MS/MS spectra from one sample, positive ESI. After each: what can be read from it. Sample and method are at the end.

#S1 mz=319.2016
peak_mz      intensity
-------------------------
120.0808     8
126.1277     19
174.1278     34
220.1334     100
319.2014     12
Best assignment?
Tentative composition C18H27N2O3+. Estimated probability 0.54. Eluted at 3.0 min.
Annotated peaks: 120.0808 = C8H10N+; 126.1277 = C8H16N+; 174.1278 = C12H16N+; 220.1334 = C13H18NO2+ (C5H9NO lost); 319.2014 = precursor

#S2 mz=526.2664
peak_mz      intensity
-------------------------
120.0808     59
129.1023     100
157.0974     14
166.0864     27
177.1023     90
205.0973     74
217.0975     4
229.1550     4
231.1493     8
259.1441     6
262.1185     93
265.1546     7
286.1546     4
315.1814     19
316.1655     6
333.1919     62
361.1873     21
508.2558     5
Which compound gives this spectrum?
Likely formula C27H35N5O6 ([M+H]+, ion C27H36N5O6+). Class: Polypeptides. Estimated probability 1.00. Eluted at 3.0 min.
Annotated peaks: 120.0808 = C8H10N+; 129.1023 = C6H13N2O+; 157.0974 = C7H13N2O2+; 166.0864 = C9H12NO2+; 177.1023 = C10H13N2O+; 205.0973 = C11H13N2O2+; 217.0975 = C12H13N2O2+; 229.1550 = C11H21N2O3+; 231.1493 = C14H19N2O+; 259.1441 = C15H19N2O2+; 262.1185 = C13H16N3O3+; 265.1546 = C14H21N2O3+; 316.1655 = C17H22N3O3+; 333.1919 = C17H25N4O3+; 361.1873 = C18H25N4O4+; 508.2558 = C27H34N5O5+ (H2O lost)
Structure candidates for C27H35N5O6 [M+H]+, most likely first: CC(C)C(NC(=O)CNC(=O)C(Cc1ccccc1)NC(=O)CN)C(=O)NC(Cc1ccccc1)C(=O)O (in silico), p=18%; something else, p=82%

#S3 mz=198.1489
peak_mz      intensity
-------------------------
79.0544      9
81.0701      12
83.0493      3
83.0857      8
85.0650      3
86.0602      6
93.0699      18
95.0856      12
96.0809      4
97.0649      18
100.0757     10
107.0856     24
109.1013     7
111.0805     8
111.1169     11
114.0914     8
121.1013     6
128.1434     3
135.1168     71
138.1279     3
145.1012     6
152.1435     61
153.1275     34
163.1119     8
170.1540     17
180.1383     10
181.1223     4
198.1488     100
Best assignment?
Composition C11H20NO2+; not identified further. Estimated probability 1.00. Eluted at 3.0 min.
Annotated peaks: 79.0544 = C6H7+; 81.0701 = C6H9+; 83.0493 = C5H7O+; 83.0857 = C6H11+; 85.0650 = C5H9O+; 86.0602 = C4H8NO+; 93.0699 = C7H9+; 95.0856 = C7H11+; 96.0809 = C6H10N+; 97.0649 = C6H9O+; 100.0757 = C5H10NO+ (C6H10O lost); 107.0856 = C8H11+ (C3H9NO2 lost); 109.1013 = C8H13+ (C3H7NO2 lost); 111.0805 = C7H11O+ (C4H9NO lost); 111.1169 = C8H15+ (C3H5NO2 lost); 114.0914 = C6H12NO+ (C5H8O lost); 121.1013 = C9H13+ (C2H7NO2 lost); 128.1434 = C8H18N+ (C3H2O2 lost); 135.1168 = C10H15+ (CH5NO2 lost); 138.1279 = C9H16N+ (C2H4O2 lost); 145.1012 = C11H13+ (2 H2O + NH3 lost); 152.1435 = C10H18N+ (CH2O2 lost); 153.1275 = C10H17O+ (CH3NO lost); 163.1119 = C11H15O+ (H2O + NH3 lost); 170.1540 = C10H20NO+ (CO lost); 180.1383 = C11H18NO+ (H2O lost); 181.1223 = C11H17O2+ (NH3 lost); 198.1488 = precursor

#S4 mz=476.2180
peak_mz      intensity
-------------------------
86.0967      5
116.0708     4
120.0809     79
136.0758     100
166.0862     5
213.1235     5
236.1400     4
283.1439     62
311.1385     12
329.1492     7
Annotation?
Likely formula C27H29N3O5 ([M+H]+, ion C27H30N3O5+). Estimated probability 0.99. Eluted at 3.0 min.
Annotated peaks: 86.0967 = C5H12N+; 120.0809 = C8H10N+; 136.0758 = C8H10NO+; 166.0862 = C9H12NO2+; 213.1235 = C10H17N2O3+; 236.1400 = C12H18N3O2+; 283.1439 = C17H19N2O2+; 311.1385 = C18H19N2O3+; 329.1492 = C18H21N2O4+
Structure candidates for C27H29N3O5 [M+H]+, most likely first: Phe-Tyr-Phe, NC(Cc1ccccc1)C(=O)NC(Cc1ccc(O)cc1)C(=O)NC(Cc1ccccc1)C(=O)O, p=49%; Tyr-Phe-Phe, NC(Cc1ccc(O)cc1)C(=O)NC(Cc1ccccc1)C(=O)NC(Cc1ccccc1)C(=O)O, p=13%; Phe-Phe-Tyr, NC(Cc1ccccc1)C(=O)NC(Cc1ccccc1)C(=O)NC(Cc1ccc(O)cc1)C(=O)O, p=11%; something else, p=27%

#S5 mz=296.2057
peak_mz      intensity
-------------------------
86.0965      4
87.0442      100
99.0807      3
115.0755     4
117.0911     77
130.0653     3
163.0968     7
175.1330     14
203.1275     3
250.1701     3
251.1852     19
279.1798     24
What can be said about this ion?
Likely formula C13H26O6 ([M+NH4]+, ion C13H30NO6+). Estimated probability 0.97. Eluted at 3.0 min.
Annotated peaks: 87.0442 = C4H7O2+; 115.0755 = C6H11O2+; 117.0911 = C6H13O2+; 163.0968 = C7H15O4+; 175.1330 = C9H19O3+; 251.1852 = C12H27O5+ (CH3NO lost); 279.1798 = C13H27O6+ (NH3 lost)

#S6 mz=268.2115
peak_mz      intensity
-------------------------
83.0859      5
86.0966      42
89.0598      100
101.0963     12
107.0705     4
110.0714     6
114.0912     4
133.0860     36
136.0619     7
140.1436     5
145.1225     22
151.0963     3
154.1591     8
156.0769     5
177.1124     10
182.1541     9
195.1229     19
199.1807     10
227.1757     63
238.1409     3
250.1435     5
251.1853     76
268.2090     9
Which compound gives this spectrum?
Composition C12H30NO5+; not identified further. Estimated probability 1.00. Eluted at 2.9 min.
Annotated peaks: 83.0859 = C6H11+; 89.0598 = C4H9O2+; 101.0963 = C6H13O+; 133.0860 = C6H13O3+; 145.1225 = C8H17O2+; 154.1591 = C10H20N+; 182.1541 = C11H20NO+ (CH10O4 lost); 195.1229 = C8H19O5+ (C4H11N lost); 251.1853 = C12H27O5+ (NH3 lost); 268.2090 = precursor

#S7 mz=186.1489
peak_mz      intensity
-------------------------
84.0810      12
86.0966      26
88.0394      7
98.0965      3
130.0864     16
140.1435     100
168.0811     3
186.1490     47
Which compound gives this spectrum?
Composition C10H20NO2+; not identified further. Estimated probability 1.00. Eluted at 3.0 min.
Annotated peaks: 84.0810 = C5H10N+; 86.0966 = C5H12N+; 88.0394 = C3H6NO2+ (C7H14 lost); 130.0864 = C6H12NO2+ (C4H8 lost); 140.1435 = C9H18N+ (CH2O2 lost); 186.1490 = precursor

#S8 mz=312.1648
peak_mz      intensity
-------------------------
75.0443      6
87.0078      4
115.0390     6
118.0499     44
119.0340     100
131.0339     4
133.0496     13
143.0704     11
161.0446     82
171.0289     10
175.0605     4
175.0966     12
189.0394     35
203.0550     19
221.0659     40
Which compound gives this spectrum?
Composition C12H26NO8+; not identified further. Another ion of the same compound would help confirm this. Estimated probability 0.96. Eluted at 2.9 min.
Annotated peaks: 75.0443 = C3H7O2+; 87.0078 = C3H3O3+; 115.0390 = C5H7O3+; 119.0340 = C4H7O4+; 133.0496 = C5H9O4+; 143.0704 = C7H11O3+; 161.0446 = C6H9O5+; 171.0289 = C7H7O5+; 175.0966 = C8H15O4+

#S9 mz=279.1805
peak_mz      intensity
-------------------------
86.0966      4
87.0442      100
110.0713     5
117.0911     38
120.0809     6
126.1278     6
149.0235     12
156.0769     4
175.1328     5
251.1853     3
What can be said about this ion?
Composition C13H27O6+; not identified further. Another ion of the same compound would help confirm this. Estimated probability 0.96. Eluted at 3.0 min.
Annotated peaks: 87.0442 = C4H7O2+; 117.0911 = C6H13O2+; 175.1328 = C9H19O3+

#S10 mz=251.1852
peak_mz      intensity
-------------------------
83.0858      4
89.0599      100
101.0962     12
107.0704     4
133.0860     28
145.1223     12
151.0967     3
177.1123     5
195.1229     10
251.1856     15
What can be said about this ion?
Tetraethyleneglycol monobutyl ether, C12H26O5, [M+H]+, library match (level 2). SMILES C(COCCOCCCC)OCCOCCO. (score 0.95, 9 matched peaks) Possibly an in-source product of S6. Eluted at 2.9 min.
Annotated peaks: 83.0858 = C6H11+; 89.0599 = C4H9O2+ (*CCOCCO); 101.0962 = C6H13O+ (*CCOCCCC); 107.0704 = C4H11O3+ (*OCCOCCO); 133.0860 = C6H13O3+ (*CCOCCOCCO); 145.1223 = C8H17O2+ (*CCOCCOCCCC); 151.0967 = C6H15O4+ (*OCCOCCOCCO); 177.1123 = C8H17O4+ (*CCOCCOCCOCCO); 195.1229 = C8H19O5+ (*OCCOCCOCCOCCO); 251.1856 = precursor

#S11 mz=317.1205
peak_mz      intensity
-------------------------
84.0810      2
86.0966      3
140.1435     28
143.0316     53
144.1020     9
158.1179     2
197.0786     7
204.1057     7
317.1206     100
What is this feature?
Likely formula C12H22O8 ([M+Na]+, ion C12H22NaO8+). Estimated probability 0.90. Eluted at 2.9 min.
Annotated peaks: 143.0316 = C4H8NaO4+; 197.0786 = C8H14NaO4+; 317.1206 = precursor

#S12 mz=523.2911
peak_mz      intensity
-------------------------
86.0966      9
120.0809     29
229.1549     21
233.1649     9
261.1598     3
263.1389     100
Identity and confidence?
Composition C29H39N4O5+; not identified further. Estimated probability 0.99. Eluted at 3.2 min.
Annotated peaks: 86.0966 = C5H12N+; 120.0809 = C8H10N+; 229.1549 = C11H21N2O3+; 233.1649 = C14H21N2O+; 263.1389 = C14H19N2O3+

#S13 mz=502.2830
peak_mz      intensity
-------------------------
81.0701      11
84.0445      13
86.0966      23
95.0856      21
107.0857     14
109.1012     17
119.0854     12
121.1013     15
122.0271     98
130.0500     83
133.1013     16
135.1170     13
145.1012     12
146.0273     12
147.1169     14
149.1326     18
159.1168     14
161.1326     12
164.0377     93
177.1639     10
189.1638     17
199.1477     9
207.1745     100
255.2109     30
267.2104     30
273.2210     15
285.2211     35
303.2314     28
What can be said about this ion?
Likely formula C25H43NO7S ([M+H]+, ion C25H44NO7S+). Estimated probability 0.95. Eluted at 3.2 min.
Annotated peaks: 81.0701 = C6H9+; 84.0445 = C4H6NO+; 86.0966 = C5H12N+; 95.0856 = C7H11+; 107.0857 = C8H11+; 109.1012 = C8H13+; 119.0854 = C9H11+; 121.1013 = C9H13+; 122.0271 = C3H8NO2S+; 130.0500 = C5H8NO3+; 133.1013 = C10H13+; 135.1170 = C10H15+; 145.1012 = C11H13+; 146.0273 = C5H8NO2S+; 147.1169 = C11H15+; 149.1326 = C11H17+; 159.1168 = C12H15+; 161.1326 = C12H17+; 164.0377 = C5H10NO3S+; 177.1639 = C13H21+; 189.1638 = C14H21+; 199.1477 = C15H19+; 207.1745 = C14H23O+; 255.2109 = C19H27+; 267.2104 = C20H27+; 273.2210 = C19H29O+; 285.2211 = C20H29O+; 303.2314 = C20H31O2+

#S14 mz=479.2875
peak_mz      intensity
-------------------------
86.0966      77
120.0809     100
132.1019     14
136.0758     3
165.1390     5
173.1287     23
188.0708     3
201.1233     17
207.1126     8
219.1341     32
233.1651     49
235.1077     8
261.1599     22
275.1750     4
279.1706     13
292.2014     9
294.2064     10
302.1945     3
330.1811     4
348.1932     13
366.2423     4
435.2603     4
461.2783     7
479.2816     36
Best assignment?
Likely formula C24H38N4O6 ([M+H]+, ion C24H39N4O6+). Class: Polypeptides. Estimated probability 0.94. Eluted at 3.0 min.
Annotated peaks: 86.0966 = C5H12N+; 120.0809 = C8H10N+; 132.1019 = C6H14NO2+; 165.1390 = C10H17N2+; 173.1287 = C8H17N2O2+; 201.1233 = C9H17N2O3+; 207.1126 = C11H15N2O2+; 219.1341 = C9H19N2O4+; 233.1651 = C14H21N2O+; 235.1077 = C12H15N2O3+; 261.1599 = C15H21N2O2+; 279.1706 = C15H23N2O3+; 292.2014 = C16H26N3O2+; 294.2064 = C17H28NO3+; 348.1932 = C18H26N3O4+; 461.2783 = C24H37N4O5+ (H2O lost); 479.2816 = precursor

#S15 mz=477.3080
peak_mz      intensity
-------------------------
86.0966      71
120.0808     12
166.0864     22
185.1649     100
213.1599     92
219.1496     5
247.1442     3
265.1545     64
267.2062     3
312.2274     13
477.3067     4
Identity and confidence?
Likely formula C25H40N4O5 ([M+H]+, ion C25H41N4O5+). Estimated probability 1.00. Eluted at 2.9 min.
Annotated peaks: 86.0966 = C5H12N+; 120.0808 = C8H10N+; 166.0864 = C9H12NO2+; 185.1649 = C10H21N2O+; 213.1599 = C11H21N2O2+; 219.1496 = C13H19N2O+; 265.1545 = C14H21N2O3+; 312.2274 = C16H30N3O3+; 477.3067 = precursor
Structure candidates for C25H40N4O5 [M+H]+, most likely first: CC(C)CC(N)C(=O)NC(C(=O)NC(C(=O)NC(Cc1ccccc1)C(=O)O)C(C)C)C(C)C (in silico), p=11%; CCC(C)C(N)C(=O)NC(C(=O)NC(C(=O)NC(Cc1ccccc1)C(=O)O)C(C)C)C(C)C (in silico), p=7%; something else, p=82%

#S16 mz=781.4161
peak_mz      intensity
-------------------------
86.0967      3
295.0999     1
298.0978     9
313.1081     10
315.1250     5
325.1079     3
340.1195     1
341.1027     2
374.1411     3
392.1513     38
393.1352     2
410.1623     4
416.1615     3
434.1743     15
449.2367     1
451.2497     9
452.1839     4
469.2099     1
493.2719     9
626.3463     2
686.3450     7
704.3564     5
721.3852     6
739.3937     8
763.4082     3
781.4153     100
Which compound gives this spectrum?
No confident match or formula. Eluted at 3.2 min.

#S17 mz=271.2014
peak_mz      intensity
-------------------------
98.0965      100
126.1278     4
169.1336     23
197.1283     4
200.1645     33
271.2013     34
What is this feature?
Tentative composition C14H27N2O3+. Estimated probability 0.86. Eluted at 2.9 min.
Annotated peaks: 98.0965 = C6H12N+; 169.1336 = C9H17N2O+; 200.1645 = C11H22NO2+ (C3H5NO lost); 271.2013 = precursor

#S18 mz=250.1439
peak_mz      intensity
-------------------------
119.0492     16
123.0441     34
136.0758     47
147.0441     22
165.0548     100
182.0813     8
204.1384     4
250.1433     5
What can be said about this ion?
Composition C14H20NO3+; not identified further. Estimated probability 1.00. Eluted at 2.8 min.
Annotated peaks: 119.0492 = C8H7O+; 123.0441 = C7H7O2+; 136.0758 = C8H10NO+; 147.0441 = C9H7O2+; 165.0548 = C9H9O3+ (C5H11N lost); 182.0813 = C9H12NO3+ (C5H8 lost); 204.1384 = C13H18NO+ (CH2O2 lost); 250.1433 = precursor

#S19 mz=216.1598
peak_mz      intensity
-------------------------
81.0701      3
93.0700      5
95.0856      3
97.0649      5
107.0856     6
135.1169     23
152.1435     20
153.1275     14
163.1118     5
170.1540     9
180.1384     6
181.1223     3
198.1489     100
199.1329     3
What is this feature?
Likely formula C11H21NO3 ([M+H]+, ion C11H22NO3+). Estimated probability 1.00. Eluted at 3.0 min.
Annotated peaks: 93.0700 = C7H9+; 97.0649 = C6H9O+; 107.0856 = C8H11+; 135.1169 = C10H15+ (CH7NO3 lost); 152.1435 = C10H18N+ (CH2O2 + H2O lost); 153.1275 = C10H17O+ (CH5NO2 lost); 163.1118 = C11H15O+ (2 H2O + NH3 lost); 170.1540 = C10H20NO+ (CH2O2 lost); 180.1384 = C11H18NO+ (2 H2O lost); 198.1489 = C11H20NO2+ (H2O lost)
Structure candidates for C11H21NO3 [M+H]+, most likely first: 11-amino-11-oxoundecanoic acid, NC(=O)CCCCCCCCCC(=O)O (in silico), p=19%; 11-amino-2-oxoundecanoic acid, NCCCCCCCCCC(=O)C(=O)O, p=3%; something else, p=78%

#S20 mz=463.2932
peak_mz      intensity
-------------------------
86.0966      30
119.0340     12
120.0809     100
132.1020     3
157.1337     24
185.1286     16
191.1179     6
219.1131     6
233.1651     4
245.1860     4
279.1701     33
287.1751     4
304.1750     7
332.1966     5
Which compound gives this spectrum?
Likely formula C24H38N4O5 ([M+H]+, ion C24H39N4O5+). Estimated probability 0.96. Eluted at 3.1 min.
Annotated peaks: 86.0966 = C5H12N+; 119.0340 = C4H7O4+; 120.0809 = C8H10N+; 157.1337 = C8H17N2O+; 185.1286 = C9H17N2O2+; 191.1179 = C11H15N2O+; 219.1131 = C12H15N2O2+; 245.1860 = C12H25N2O3+; 279.1701 = C15H23N2O3+; 332.1966 = C18H26N3O3+

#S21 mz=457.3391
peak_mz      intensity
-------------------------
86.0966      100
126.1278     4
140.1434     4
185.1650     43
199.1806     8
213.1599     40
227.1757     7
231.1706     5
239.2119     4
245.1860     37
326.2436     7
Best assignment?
Likely formula C23H44N4O5 ([M+H]+, ion C23H45N4O5+). Estimated probability 0.97. Eluted at 2.9 min.
Annotated peaks: 86.0966 = C5H12N+; 185.1650 = C10H21N2O+; 199.1806 = C11H23N2O+; 213.1599 = C11H21N2O2+; 227.1757 = C12H23N2O2+; 231.1706 = C11H23N2O3+; 239.2119 = C14H27N2O+; 245.1860 = C12H25N2O3+; 326.2436 = C17H32N3O3+

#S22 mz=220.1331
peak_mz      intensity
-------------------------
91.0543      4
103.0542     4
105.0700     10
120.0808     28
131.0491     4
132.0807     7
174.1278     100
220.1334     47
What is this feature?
Composition C13H18NO2+; not identified further. Estimated probability 1.00. Eluted at 3.1 min.
Annotated peaks: 91.0543 = C7H7+; 105.0700 = C8H9+; 120.0808 = C8H10N+; 131.0491 = C9H7O+ (C4H11NO lost); 132.0807 = C9H10N+ (C4H8O2 lost); 174.1278 = C12H16N+ (CH2O2 lost); 220.1334 = precursor
Structure candidates for C13H19NO3 [M+H-H2O]+, most likely first: 2-(2-hydroxybutylamino)-3-phenylpropanoic acid, CCC(O)CNC(Cc1ccccc1)C(=O)O, p=21%; something else, p=79%

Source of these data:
Species: Amycolatopsis
Instrument: Q-Exactive
Study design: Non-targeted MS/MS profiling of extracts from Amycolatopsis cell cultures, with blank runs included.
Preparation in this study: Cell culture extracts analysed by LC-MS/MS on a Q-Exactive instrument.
Method: Q-Exactive LC-MS/MS
Material: cell culture extract
Study: Amycolatopsis Extracts
Accession: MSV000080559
